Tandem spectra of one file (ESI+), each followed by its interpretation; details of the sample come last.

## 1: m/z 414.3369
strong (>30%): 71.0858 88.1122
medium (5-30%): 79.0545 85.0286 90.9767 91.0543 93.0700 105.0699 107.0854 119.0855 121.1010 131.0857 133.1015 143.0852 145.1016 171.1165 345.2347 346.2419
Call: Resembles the [M+H]+ spectrum of *NCCCCC with * = one 22:6 acyl chain (m/z 398.3417); the precursor differs by +O. So [M+H]+ of C27H43NO2. Probably an extra oxygen (hydroxylated or oxidized form); the site is not known. Treat the relationship as a lead only. RT = 419 s.
Peak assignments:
- 171.1165 C13H15+
- 145.1016 C11H13+
- 143.0852 C11H11+
- 133.1015 C10H13+
- 131.0857 C10H11+
- 121.1010 C9H13+
- 119.0855 C9H11+
- 107.0854 C8H11+
- 105.0699 C8H9+
- 93.0700 C7H9+
- 91.0543 C7H7+
- 88.1122 C5H14N+
- 79.0545 C6H7+
- 71.0858 C5H11+

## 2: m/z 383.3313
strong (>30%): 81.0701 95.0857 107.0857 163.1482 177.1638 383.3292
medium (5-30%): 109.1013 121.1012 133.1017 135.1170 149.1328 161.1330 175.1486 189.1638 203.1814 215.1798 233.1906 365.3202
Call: Ion formula C27H43O+; adduct and structure open. Confidence 1.00. RT = 422 s.
Peak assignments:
- 383.3292 C27H43O+ precursor
- 365.3202 C27H41+ loss of H2O
- 233.1906 C16H25O+ loss of C11H18
- 215.1798 C16H23+ loss of C11H20O
- 189.1638 C14H21+ loss of C13H22O
- 177.1638 C13H21+
- 175.1486 C13H19+
- 163.1482 C12H19+
- 161.1330 C12H17+
- 149.1328 C11H17+
- 135.1170 C10H15+
- 133.1017 C10H13+
- 121.1012 C9H13+
- 109.1013 C8H13+
- 107.0857 C8H11+
- 95.0857 C7H11+
- 81.0701 C6H9+

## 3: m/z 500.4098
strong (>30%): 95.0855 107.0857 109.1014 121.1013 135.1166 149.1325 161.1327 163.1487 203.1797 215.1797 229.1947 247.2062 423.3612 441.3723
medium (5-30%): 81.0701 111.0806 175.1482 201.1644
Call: Ion formula probably C32H54NO3+. Confidence 0.76. RT = 422 s.
Peak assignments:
- 441.3723 C30H49O2+ loss of C2H5NO
- 423.3612 C30H47O+ loss of C2H7NO2
- 247.2062 C17H27O+
- 229.1947 C17H25+
- 215.1797 C16H23+
- 203.1797 C15H23+
- 201.1644 C15H21+
- 175.1482 C13H19+
- 163.1487 C12H19+
- 161.1327 C12H17+
- 149.1325 C11H17+
- 135.1166 C10H15+
- 121.1013 C9H13+
- 111.0806 C7H11O+
- 109.1014 C8H13+
- 107.0857 C8H11+
- 95.0855 C7H11+
- 81.0701 C6H9+

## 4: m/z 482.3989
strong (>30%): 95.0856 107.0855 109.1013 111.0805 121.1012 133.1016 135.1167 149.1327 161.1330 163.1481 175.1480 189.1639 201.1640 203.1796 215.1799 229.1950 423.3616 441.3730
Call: Ion formula probably C32H52NO2+. This ion alone may not settle the call. Confidence 0.89. RT = 423 s.
Peak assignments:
- 441.3730 C30H49O2+ loss of C2H3N
- 423.3616 C30H47O+ loss of C2H5NO
- 229.1950 C17H25+
- 215.1799 C16H23+
- 203.1796 C15H23+
- 201.1640 C15H21+
- 189.1639 C14H21+
- 175.1480 C13H19+
- 163.1481 C12H19+
- 161.1330 C12H17+
- 149.1327 C11H17+
- 135.1167 C10H15+
- 133.1016 C10H13+
- 121.1012 C9H13+
- 111.0805 C7H11O+
- 109.1013 C8H13+
- 107.0855 C8H11+
- 95.0856 C7H11+

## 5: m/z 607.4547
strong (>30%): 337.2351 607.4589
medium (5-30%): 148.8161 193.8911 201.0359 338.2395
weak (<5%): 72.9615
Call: Unknown. RT = 427 s

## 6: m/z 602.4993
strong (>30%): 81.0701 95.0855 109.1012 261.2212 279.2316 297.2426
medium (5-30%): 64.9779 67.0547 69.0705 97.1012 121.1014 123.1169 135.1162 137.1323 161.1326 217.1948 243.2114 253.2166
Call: Likely formula C34H64O7 ([M+NH4]+, ion C34H68NO7+). Confidence 0.90. RT = 427 s.
Peak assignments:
- 297.2426 C18H33O3+
- 279.2316 C18H31O2+
- 261.2212 C18H29O+
- 253.2166 C16H29O2+
- 243.2114 C18H27+
- 217.1948 C16H25+
- 161.1326 C12H17+
- 137.1323 C10H17+
- 135.1162 C10H15+
- 123.1169 C9H15+
- 121.1014 C9H13+
- 109.1012 C8H13+
- 97.1012 C7H13+
- 95.0855 C7H11+
- 81.0701 C6H9+
- 69.0705 C5H9+
- 67.0547 C5H7+

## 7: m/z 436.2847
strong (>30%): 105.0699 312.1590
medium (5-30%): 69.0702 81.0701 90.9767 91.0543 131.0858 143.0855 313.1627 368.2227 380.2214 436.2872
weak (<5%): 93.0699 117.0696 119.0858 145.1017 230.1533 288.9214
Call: Likely formula C28H37NO3 ([M+H]+, ion C28H38NO3+). Confidence 0.94. RT = 437 s.
Peak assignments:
- 436.2872 C28H38NO3+ precursor
- 380.2214 C24H30NO3+ loss of C4H8
- 368.2227 C23H30NO3+ loss of C5H8
- 312.1590 C19H22NO3+ loss of C9H16
- 143.0855 C11H11+
- 131.0858 C10H11+
- 117.0696 C9H9+
- 105.0699 C8H9+
- 91.0543 C7H7+
- 81.0701 C6H9+
- 69.0702 C5H9+

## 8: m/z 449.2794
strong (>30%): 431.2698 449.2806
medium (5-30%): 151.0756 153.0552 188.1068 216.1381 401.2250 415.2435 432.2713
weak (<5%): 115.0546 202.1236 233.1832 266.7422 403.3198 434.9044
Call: Ion formula C28H37N2O3+; adduct and structure open. Confidence 1.00. RT = 448 s.
Peak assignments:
- 449.2806 C28H37N2O3+ precursor
- 431.2698 C28H35N2O2+ loss of H2O
- 216.1381 C14H18NO+
- 202.1236 C13H16NO+
- 188.1068 C12H14NO+
- 153.0552 C8H9O3+
- 151.0756 C9H11O2+
